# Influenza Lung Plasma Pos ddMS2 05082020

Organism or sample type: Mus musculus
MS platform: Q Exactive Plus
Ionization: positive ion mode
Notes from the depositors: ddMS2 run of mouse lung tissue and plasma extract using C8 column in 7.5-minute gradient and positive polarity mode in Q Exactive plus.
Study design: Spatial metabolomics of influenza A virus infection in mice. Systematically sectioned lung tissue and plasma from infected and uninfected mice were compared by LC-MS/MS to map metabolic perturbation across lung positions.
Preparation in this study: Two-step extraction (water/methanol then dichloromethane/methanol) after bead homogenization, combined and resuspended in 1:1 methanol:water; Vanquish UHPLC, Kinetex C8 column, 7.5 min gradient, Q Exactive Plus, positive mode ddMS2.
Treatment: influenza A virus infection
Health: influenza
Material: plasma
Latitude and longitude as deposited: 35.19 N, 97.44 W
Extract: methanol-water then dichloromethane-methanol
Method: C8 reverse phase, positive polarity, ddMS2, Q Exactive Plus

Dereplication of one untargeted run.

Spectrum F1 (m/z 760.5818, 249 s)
184.0736 100 C5H15NO4P+
86.0970 28 C5H12N+
125.0001 20 C2H6O4P+
60.0816 6 C3H10N+
Interpretation: [M+H]+ of PC 34:1, C42H82NO8P (rule-based lipid annotation). Only the total of carbons and double bonds is known.

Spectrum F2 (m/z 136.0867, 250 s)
136.0871 100 C7H10N3+ (precursor)
109.0765 35 C6H9N2+ (HCN lost)
96.0688 27
95.0610 19 C5H7N2+ (C2H3N lost)
68.0502 11 C4H6N+ (C3H4N2 lost)
119.0609 5 C7H7N2+ (NH3 lost)
91.0552 4
54.0347 4 C3H4N+ (C4H6N2 lost)
93.0454 3 C5H5N2+ (C2H5N lost)
109.0115 3
82.0658 3 C5H8N+ (C2H2N2 lost)
126.9837 2
128.8241 2
108.0558 2 C5H6N3+ (C2H4 lost)
Interpretation: The ion is C7H10N3+. (p = 1.00)

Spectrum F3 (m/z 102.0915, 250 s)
102.0919 100 C5H12NO+ (precursor)
74.0607 30 C3H8NO+ (C2H4 lost)
56.0503 13 C3H6N+ (C2H6O lost)
85.0289 10
60.0453 7 C2H6NO+ (C3H6 lost)
74.0971 6 C4H12N+ (CO lost)
87.0685 5
58.0660 5 C3H8N+ (C2H4O lost)
57.0706 3 C4H9+ (CH3NO lost)
59.0612 2
60.0644 2
84.0450 2
59.0738 1
57.0342 1 C3H5O+ (C2H7N lost)
Interpretation: The ion is C5H12NO+. Likely class: Carboxylic acids and derivatives. (p = 1.00)

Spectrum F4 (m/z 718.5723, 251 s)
184.0737 100 C5H15NO4P+
86.0970 28 C5H12N+
577.5198 21 C37H69O4+
125.0002 19 C2H6O4P+
60.0816 6 C3H10N+
57.0706 4 C4H9+
69.0707 4 C5H9+
Interpretation: [M+H]+ of PC O-32:1, C40H80NO7P (rule-based lipid annotation).

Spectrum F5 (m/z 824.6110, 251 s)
184.0737 100 C5H15NO4P+
86.0970 33 C5H12N+
125.0002 26 C2H6O4P+
60.0815 8 C3H10N+
Interpretation: The ion is C47H87NO8P+. Likely class: Glycerophospholipids. (p = 0.99)

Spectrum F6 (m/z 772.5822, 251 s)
184.0737 100 C5H15NO4P+
86.0970 28 C5H12N+
125.0001 21 C2H6O4P+
60.0816 6 C3H10N+
Interpretation: The ion is C43H83NO8P+. Likely class: Glycerophospholipids. (p = 0.99)

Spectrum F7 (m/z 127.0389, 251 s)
127.0394 100 C6H7O3+ (precursor)
71.0500 14 C4H7O+ (C2O2 lost)
55.0187 11 C3H3O+ (C3H4O2 lost)
97.0767 8
53.0395 6 C4H5+ (C2H2O3 lost)
82.0660 5
81.0708 5
68.0505 5
109.0765 4
99.0446 4 C5H7O2+ (CO lost)
81.0454 4
Interpretation: The ion is C6H7O3+. (p = 0.98)

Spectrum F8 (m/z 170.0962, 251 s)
170.0966 100 C12H12N+ (precursor)
93.0578 23 C6H7N+•
92.0500 14 C6H6N+ (C6H6 lost)
124.0872 5
98.0717 3
83.0611 2
72.0817 2
86.0603 2
56.0502 2 C3H6N+
59.0611 2
85.0290 2
70.0226 1
153.0695 1
Interpretation: The ion is C12H12N+. Likely class: Benzene and substituted derivatives. (p = 1.00)
